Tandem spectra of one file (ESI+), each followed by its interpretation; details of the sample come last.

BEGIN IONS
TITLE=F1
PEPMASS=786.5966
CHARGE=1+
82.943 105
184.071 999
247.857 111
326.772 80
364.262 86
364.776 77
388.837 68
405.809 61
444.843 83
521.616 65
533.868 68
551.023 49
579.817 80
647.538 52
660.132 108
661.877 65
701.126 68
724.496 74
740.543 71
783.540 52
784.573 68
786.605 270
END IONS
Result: Level 3: PC 36:2 | C44H84NO8P | [M+H]+. RT = 293 s.
Peak formulas, by exact mass: 184.071 = C5H15NO4P+; 786.605 = C44H85NO8P+ precursor

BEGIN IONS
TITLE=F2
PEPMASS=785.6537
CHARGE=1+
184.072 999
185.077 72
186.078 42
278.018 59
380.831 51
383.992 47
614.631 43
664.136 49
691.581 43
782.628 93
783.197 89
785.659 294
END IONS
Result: Fragments are those of a sphingomyelin. Mass fits SM 40:2;O2, C45H89N2O6P, as [M+H]+. Only the total of carbons and double bonds is known. RT = 361 s.
Peak formulas, by exact mass: 184.072 = C5H15NO4P+

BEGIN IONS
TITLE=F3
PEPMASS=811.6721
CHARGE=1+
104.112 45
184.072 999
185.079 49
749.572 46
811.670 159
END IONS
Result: Lipid: SM 42:3;O2 (C47H91N2O6P, [M+H]+). RT = 338 s.
Peak formulas, by exact mass: 184.072 = C5H15NO4P+; 811.670 = C47H92N2O6P+ precursor

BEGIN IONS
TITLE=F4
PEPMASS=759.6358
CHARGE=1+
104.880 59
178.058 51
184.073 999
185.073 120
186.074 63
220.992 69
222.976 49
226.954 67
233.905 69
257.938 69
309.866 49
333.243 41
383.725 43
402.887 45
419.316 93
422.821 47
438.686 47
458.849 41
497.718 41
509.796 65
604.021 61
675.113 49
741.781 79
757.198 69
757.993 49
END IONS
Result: sphingomyelin; SM 38:1;O2; C43H87N2O6P; [M+H]+. Only the total of carbons and double bonds is known. RT = 310 s.
Peak formulas, by exact mass: 184.073 = C5H15NO4P+

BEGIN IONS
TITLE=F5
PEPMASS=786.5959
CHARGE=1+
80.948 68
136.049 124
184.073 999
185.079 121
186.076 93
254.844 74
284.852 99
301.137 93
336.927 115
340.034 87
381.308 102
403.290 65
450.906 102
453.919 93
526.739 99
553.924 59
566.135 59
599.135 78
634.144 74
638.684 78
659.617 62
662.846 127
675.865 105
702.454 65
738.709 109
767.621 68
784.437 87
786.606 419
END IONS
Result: phosphatidylcholine; PC 36:2; C44H84NO8P; [M+H]+. RT = 301 s.
Peak formulas, by exact mass: 381.308 = C20H46O4P+; 786.606 = C44H85NO8P+ precursor

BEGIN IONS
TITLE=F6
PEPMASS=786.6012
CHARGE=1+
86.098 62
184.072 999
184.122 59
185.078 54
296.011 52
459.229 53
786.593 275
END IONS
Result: Lipid: PC 36:2 (C44H84NO8P, [M+H]+). Sum composition; the individual chains are not resolved. RT = 320 s.
Peak formulas, by exact mass: 184.072 = C5H15NO4P+; 786.593 = C44H85NO8P+ precursor

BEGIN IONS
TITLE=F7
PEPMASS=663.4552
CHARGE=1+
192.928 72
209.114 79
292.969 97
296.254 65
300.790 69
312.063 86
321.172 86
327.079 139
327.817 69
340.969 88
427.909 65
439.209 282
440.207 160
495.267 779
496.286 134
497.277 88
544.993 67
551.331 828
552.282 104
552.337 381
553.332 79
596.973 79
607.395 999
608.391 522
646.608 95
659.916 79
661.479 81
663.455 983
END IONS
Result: Formula C42H63O4P, ion [M+H]+. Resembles Tris(2,4-di-tert-butylphenyl)phosphate (CC(C)(C)c1ccc(OP(=O)(Oc2ccc(C(C)(C)C)cc2C(C)(C)C)Oc2ccc(C(C)(C)C)cc2C(C)(C)C)c(C(C)(C)C)c1) but not peak for peak; possibly an isomer. RT = 382 s.
Peak formulas, by exact mass: 495.267 = C30H40O4P+; 497.277 = C30H42O4P+; 551.331 = C34H48O4P+; 607.395 = C38H56O4P+ (C4H8 lost); 663.455 = C42H64O4P+ precursor

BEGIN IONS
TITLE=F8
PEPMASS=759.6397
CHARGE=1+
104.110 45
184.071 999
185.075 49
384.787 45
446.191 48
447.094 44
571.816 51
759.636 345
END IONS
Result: SM 38:1;O2, C43H87N2O6P, [M+H]+; sphingomyelin by its class-specific fragments. Only the total of carbons and double bonds is known. RT = 315 s.
Peak formulas, by exact mass: 184.071 = C5H15NO4P+; 759.636 = C43H88N2O6P+ precursor

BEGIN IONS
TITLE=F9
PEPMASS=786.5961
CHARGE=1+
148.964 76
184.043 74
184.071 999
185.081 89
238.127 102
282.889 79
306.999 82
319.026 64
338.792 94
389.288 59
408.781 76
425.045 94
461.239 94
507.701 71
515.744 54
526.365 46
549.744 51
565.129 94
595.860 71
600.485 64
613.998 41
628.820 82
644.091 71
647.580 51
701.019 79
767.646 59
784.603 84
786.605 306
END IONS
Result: Level 3: PC 36:2 | C44H84NO8P | [M+H]+. RT = 307 s.
Peak formulas, by exact mass: 148.964 = C3H2O5P+; 184.071 = C5H15NO4P+; 185.081 = C9H13O4+; 526.365 = C29H53NO5P+

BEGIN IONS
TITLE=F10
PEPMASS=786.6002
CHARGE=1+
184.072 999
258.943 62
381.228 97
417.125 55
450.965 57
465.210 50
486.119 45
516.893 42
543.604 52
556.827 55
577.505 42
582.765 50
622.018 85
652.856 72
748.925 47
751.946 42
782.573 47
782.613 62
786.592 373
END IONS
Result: PC 36:2, C44H84NO8P, [M+H]+; phosphatidylcholine by its class-specific fragments. RT = 308 s.
Peak formulas, by exact mass: 184.072 = C5H15NO4P+; 786.592 = C44H85NO8P+ precursor

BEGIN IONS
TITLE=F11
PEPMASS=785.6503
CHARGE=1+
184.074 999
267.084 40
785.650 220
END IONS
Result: sphingomyelin; SM 40:2;O2; C45H89N2O6P; [M+H]+. Sum composition; the individual chains are not resolved. RT = 338 s

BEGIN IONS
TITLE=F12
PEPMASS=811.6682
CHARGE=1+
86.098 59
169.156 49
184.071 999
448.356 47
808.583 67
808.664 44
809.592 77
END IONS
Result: [M+H]+ of SM 42:3;O2, C47H91N2O6P (rule-based lipid annotation). Only the total of carbons and double bonds is known. RT = 332 s.
Peak formulas, by exact mass: 184.071 = C5H15NO4P+

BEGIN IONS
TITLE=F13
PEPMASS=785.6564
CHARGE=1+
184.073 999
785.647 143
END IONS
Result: Fragments are those of a sphingomyelin. Mass fits SM 40:2;O2, C45H89N2O6P, as [M+H]+. RT = 319 s.
Peak formulas, by exact mass: 184.073 = C5H15NO4P+; 785.647 = C45H90N2O6P+ precursor

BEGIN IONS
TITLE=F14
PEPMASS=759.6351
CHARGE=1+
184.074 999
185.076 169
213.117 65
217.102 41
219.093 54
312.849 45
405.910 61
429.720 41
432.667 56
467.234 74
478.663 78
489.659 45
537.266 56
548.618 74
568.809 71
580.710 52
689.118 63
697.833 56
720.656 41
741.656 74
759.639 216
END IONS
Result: Fragments are those of a sphingomyelin. Mass fits SM 38:1;O2, C43H87N2O6P, as [M+H]+. RT = 318 s.
Peak formulas, by exact mass: 217.102 = C17H13+; 759.639 = C43H88N2O6P+ precursor

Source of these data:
Organism: Homo sapiens
MS platform: maXis
Data set: DrugMetabolism
